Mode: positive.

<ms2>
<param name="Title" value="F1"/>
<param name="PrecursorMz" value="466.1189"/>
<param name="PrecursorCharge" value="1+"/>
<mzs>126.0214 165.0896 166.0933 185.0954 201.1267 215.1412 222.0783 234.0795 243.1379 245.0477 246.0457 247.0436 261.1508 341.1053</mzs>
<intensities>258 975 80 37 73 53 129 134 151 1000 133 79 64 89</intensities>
<ion>"C2H8NO3S+" "C10H13O2+" "" "" "C14H17O+" "C15H19O+" "C8H16NO4S+" "C9H16NO4S+" "C16H19O2+" "C10H13O5S+" "C6H16NO5S2+" "" "C13H25O3S+" ""</ion>
</ms2>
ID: C18H28NO9S2+; most likely C18H27NO9S2 as [M+H]+. No structure assigned. Elutes at 189 s.
Ranked candidates for C18H27NO9S2 [M+H]+: Cc1c(C)c2c(c(C)c1OS(=O)(=O)O)CCC(C)(CCC(=O)NCCS(=O)(=O)O)O2 (in silico) 22%; none of these 78%

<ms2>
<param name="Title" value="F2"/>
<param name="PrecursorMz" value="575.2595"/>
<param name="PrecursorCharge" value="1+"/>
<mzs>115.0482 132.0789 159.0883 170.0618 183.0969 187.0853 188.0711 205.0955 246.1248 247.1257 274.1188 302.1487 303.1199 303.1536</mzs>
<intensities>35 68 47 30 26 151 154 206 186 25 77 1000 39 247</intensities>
<ion>"" "" "C5H11N4O2+" "" "" "C11H11N2O+" "C11H10NO2+" "" "" "" "C14H16N3O3+" "C16H20N3O3+" "" ""</ion>
</ms2>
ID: Composition C30H35N6O6+; not identified further. Elutes at 234 s.

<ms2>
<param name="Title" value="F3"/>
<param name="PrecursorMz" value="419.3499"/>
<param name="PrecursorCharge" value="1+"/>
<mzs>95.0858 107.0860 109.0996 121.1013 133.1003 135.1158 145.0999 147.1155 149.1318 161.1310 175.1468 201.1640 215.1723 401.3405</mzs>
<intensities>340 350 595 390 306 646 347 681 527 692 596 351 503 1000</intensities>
<ion>"C7H11+" "C8H11+" "C8H13+" "C9H13+" "C10H13+" "C10H15+" "C11H13+" "C11H15+" "C11H17+" "C12H17+" "C13H19+" "C15H21+" "" "C27H45O2+ (loss of H2O)"</ion>
</ms2>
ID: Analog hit: 5beta-Cholestane-3alpha,7alpha,26-triol | CC(CO)CCCC(C)C1CCC2C3C(O)CC4CC(O)CCC4(C)C3CCC12C | [M+H-H2O]+ | delta +15.9949 | +O. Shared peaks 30, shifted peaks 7. That gives C27H47O3+. Reads as an extra oxygen (hydroxylated or oxidized form). Elutes at 346 s.

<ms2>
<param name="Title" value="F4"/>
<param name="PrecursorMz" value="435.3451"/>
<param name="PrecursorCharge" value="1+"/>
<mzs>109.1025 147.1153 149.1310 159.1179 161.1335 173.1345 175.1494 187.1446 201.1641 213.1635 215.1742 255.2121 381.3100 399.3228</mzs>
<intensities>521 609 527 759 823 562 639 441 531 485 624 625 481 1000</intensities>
<ion>"C8H13+" "C11H15+" "C11H17+" "C12H15+" "C12H17+" "" "C13H19+" "" "C15H21+" "C16H21+" "" "" "" "C27H43O2+ (loss of 2 H2O)"</ion>
</ms2>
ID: Composition C27H47O4+; not identified further. Elutes at 306 s.

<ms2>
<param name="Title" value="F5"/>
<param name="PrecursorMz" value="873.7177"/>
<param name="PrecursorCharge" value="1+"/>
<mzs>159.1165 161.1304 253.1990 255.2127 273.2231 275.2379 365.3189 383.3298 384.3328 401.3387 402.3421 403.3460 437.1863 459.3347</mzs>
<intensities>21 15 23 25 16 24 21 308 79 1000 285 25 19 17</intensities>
<ion>"" "" "" "" "" "" "" "C27H43O+" "" "C27H45O2+" "" "" "" ""</ion>
</ms2>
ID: Composition C54H97O8+; not identified further. Elutes at 353 s.
Ranked candidates for C27H48O4 [2M+H]+: 5beta-cholestane-3alpha,7alpha,12alpha,26-tetrol, CC(CO)CCCC(C)C1CCC2C3C(O)CC4CC(O)CCC4(C)C3CC(O)C12C 21%; none of these 79%

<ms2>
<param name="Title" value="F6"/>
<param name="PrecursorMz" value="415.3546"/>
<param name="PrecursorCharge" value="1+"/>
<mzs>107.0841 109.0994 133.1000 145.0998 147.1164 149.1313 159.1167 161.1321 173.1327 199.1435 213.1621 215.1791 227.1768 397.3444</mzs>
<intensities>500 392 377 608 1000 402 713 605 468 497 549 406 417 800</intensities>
<ion>"C8H11+" "C8H13+" "C10H13+" "C11H13+" "C11H15+" "C11H17+" "C12H15+" "C12H17+" "C13H17+" "" "C16H21+" "C16H23+" "C17H23+" "C28H45O+ (loss of H2O)"</ion>
</ms2>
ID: Level 3: related to the [M+H-2H2O]+ ion of Latimerol, CC(CCCC(CO)CO)C1CCC2C3C(O)CC4CC(O)CCC4(C)C3CC(O)C12C, with +CH2 -O (-1.9793 Da). 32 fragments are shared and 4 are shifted. That gives C28H47O2+. Treat the relationship as a lead only. Elutes at 375 s.

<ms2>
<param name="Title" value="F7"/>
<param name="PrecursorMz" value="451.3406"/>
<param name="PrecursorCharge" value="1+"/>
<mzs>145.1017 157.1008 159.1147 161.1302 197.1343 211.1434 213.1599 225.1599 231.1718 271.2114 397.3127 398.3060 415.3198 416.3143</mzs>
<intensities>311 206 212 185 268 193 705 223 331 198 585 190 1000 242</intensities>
<ion>"C11H13+" "C12H13+" "" "" "" "" "" "" "C16H23O+" "" "C27H41O2+ (loss of 3 H2O)" "" "C27H43O3+ (loss of 2 H2O)" ""</ion>
</ms2>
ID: Composition C27H47O5+; not identified further. Elutes at 259 s.

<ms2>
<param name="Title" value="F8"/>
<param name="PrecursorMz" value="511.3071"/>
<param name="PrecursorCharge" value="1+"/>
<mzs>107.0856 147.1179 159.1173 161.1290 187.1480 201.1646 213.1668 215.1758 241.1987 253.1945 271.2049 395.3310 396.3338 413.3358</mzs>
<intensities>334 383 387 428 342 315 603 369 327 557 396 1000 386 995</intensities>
<ion>"C8H11+" "C11H15+" "C12H15+" "" "C14H19+" "C15H21+" "C13H25S+" "" "C15H29S+" "C19H25+" "C19H27O+" "C25H47OS+" "" ""</ion>
</ms2>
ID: Composition C28H47O6S+; not identified further. Elutes at 310 s.

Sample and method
Source given for the study: animalia
Mass spectrometer: maXis
Preparation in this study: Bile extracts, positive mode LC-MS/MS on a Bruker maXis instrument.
Material: bile
Method: positive mode LC-MS/MS, maXis
Project: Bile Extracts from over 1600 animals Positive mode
